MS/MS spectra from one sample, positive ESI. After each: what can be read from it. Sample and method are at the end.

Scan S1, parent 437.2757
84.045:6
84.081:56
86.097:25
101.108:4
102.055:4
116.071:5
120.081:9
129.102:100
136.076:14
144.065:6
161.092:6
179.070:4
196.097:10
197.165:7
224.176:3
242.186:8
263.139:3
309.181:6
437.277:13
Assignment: C22H37N4O5+; most likely C22H36N4O5 as [M+H]+. No structure assigned. Class: Polypeptides. Retention 3.0 min.
Fragment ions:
84.045 C4H6NO+
84.081 C5H10N+
86.097 C5H12N+
102.055 C4H8NO2+
116.071 C5H10NO2+
129.102 C6H13N2O+
136.076 C8H10NO+
144.065 C6H10NO3+
161.092 C6H13N2O3+
196.097 C10H14NO3+
197.165 C11H21N2O+
242.186 C12H24N3O2+
309.181 C16H25N2O4+
437.277 precursor
Ranked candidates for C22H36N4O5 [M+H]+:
COC(=O)C(Cc1ccc(O)cc1)NC(=O)C(CC(C)C)NC(=O)C(N)CCCCN (in silico) 13%
CCC(C)C(NC(=O)C(N)CCCCN)C(=O)NC(Cc1ccc(O)cc1)C(=O)OC (in silico) 6%
not listed 81%

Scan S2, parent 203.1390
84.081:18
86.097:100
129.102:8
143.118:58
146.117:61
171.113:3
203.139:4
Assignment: The ion is C9H19N2O3+. Class: Carboxylic acids and derivatives. Retention 3.0 min.
Fragment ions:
84.081 C5H10N+
86.097 C5H12N+
129.102 C6H13N2O+
143.118 C7H15N2O+
146.117 C7H16NO2+
203.139 precursor

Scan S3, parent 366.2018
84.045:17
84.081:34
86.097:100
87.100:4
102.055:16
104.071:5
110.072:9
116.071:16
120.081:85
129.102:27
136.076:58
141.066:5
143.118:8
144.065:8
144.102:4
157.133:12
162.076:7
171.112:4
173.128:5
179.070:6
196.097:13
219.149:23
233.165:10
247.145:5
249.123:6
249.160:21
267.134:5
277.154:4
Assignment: C18H28N3O5+; most likely C18H27N3O5 as [M+H]+. No structure assigned. Class: Polypeptides. Retention 3.2 min.
Fragment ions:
84.045 C4H6NO+
84.081 C5H10N+
86.097 C5H12N+
102.055 C4H8NO2+
104.071 C4H10NO2+
110.072 C5H8N3+
116.071 C5H10NO2+
129.102 C6H13N2O+
136.076 C8H10NO+
141.066 C6H9N2O2+
143.118 C7H15N2O+
144.065 C6H10NO3+
144.102 C7H14NO2+
157.133 C8H17N2O+
162.076 C6H12NO4+
173.128 C8H17N2O2+
179.070 C10H11O3+
196.097 C10H14NO3+
219.149 C13H19N2O+
233.165 C14H21N2O+
247.145 C14H19N2O2+
249.123 C13H17N2O3+
249.160 C14H21N2O2+
267.134 C13H19N2O4+

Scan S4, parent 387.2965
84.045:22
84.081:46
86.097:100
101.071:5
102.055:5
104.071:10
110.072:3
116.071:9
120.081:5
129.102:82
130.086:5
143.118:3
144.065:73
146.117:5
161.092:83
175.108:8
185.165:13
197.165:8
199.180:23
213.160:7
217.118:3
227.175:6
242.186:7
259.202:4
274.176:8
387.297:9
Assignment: C19H39N4O4+; most likely C19H38N4O4 as [M+H]+. No structure assigned. Class: Polypeptides. Retention 3.2 min.
Fragment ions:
84.045 C4H6NO+
84.081 C5H10N+
86.097 C5H12N+
101.071 C4H9N2O+
102.055 C4H8NO2+
104.071 C4H10NO2+
116.071 C5H10NO2+
129.102 C6H13N2O+
130.086 C6H12NO2+
144.065 C6H10NO3+
146.117 C7H16NO2+
161.092 C6H13N2O3+
175.108 C7H15N2O3+
185.165 C10H21N2O+
197.165 C11H21N2O+
199.180 C11H23N2O+
213.160 C11H21N2O2+
227.175 C12H23N2O2+
242.186 C12H24N3O2+
259.202 C13H27N2O3+
274.176 C12H24N3O4+
387.297 precursor

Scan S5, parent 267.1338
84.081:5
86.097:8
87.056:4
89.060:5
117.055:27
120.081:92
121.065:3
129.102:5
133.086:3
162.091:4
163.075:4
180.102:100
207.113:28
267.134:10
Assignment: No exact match. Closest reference: 3-hydroxypentanoyl phenylalanine, CCC(O)CC(=O)NC(Cc1ccccc1)C(=O)O ([M+H]+ 266.1387), shifted by +0.9952 (+N -CH). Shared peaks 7, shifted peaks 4. So [M+H]+ of C13H18N2O4. The link is tentative. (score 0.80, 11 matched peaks). Retention 3.3 min.
Fragment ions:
121.065 C8H9O+
163.075 C10H11O2+
180.102 C10H14NO2+
207.113 C11H15N2O2+
267.134 precursor

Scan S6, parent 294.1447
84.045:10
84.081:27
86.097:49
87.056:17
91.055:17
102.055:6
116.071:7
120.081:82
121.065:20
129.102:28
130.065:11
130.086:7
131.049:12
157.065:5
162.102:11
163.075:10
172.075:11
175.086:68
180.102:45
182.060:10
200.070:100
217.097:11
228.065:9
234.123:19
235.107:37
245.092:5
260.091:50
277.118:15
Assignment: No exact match. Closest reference: asparaginyl-phenylalanine, NC(=O)CC(N)C(=O)NC(Cc1ccccc1)C(=O)O ([M+H]+ 280.1292), shifted by +14.0157 (+CH2). 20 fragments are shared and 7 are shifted. So [M+H]+ of C14H19N3O4. Most simply one more CH2 (methylated form or homolog), position undetermined. Treat the relationship as a lead only. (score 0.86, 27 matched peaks). Retention 3.3 min.
Fragment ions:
84.045 C4H6NO+
84.081 C5H10N+
86.097 C5H12N+
87.056 C3H7N2O+
91.055 C7H7+
121.065 C8H9O+
130.065 C9H8N+
130.086 C6H12NO2+
131.049 C9H7O+
157.065 C11H9O+
163.075 C10H11O2+
172.075 C11H10NO+
175.086 C10H11N2O+
180.102 C10H14NO2+
182.060 C12H8NO+
200.070 C12H10NO2+
217.097 C12H13N2O2+
234.123 C12H16N3O2+
235.107 C12H15N2O3+
245.092 C13H13N2O3+
277.118 C14H17N2O4+

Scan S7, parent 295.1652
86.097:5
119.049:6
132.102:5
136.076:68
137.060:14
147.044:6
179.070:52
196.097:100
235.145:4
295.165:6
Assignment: C15H23N2O4+; most likely C15H22N2O4 as [M+H]+. No structure assigned. Class: Carboxylic acids and derivatives. Retention 3.3 min.
Fragment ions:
86.097 C5H12N+
119.049 C8H7O+
132.102 C6H14NO2+
136.076 C8H10NO+
137.060 C8H9O2+
147.044 C9H7O2+
179.070 C10H11O3+
196.097 C10H14NO3+
295.165 precursor
Ranked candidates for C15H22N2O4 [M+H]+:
COC(=O)C(Cc1ccc(O)cc1)NC(=O)C(N)C(C)C 18%
not listed 82%

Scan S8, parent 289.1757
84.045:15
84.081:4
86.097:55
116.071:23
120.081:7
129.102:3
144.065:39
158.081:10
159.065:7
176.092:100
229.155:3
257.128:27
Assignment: C13H25N2O5+; most likely C13H24N2O5 as [M+H]+. No structure assigned. Class: Carboxylic acids and derivatives. Retention 3.3 min.
Fragment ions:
84.045 C4H6NO+
84.081 C5H10N+
86.097 C5H12N+
116.071 C5H10NO2+
144.065 C6H10NO3+
158.081 C7H12NO3+
159.065 C7H11O4+
176.092 C7H14NO4+

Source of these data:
Source given for the study: Lingulodinium
Mass spectrometer: Q Exactive
Setting: coastal pier, red tide bloom
Material: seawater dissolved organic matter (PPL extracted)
Method: positive mode
Dataset: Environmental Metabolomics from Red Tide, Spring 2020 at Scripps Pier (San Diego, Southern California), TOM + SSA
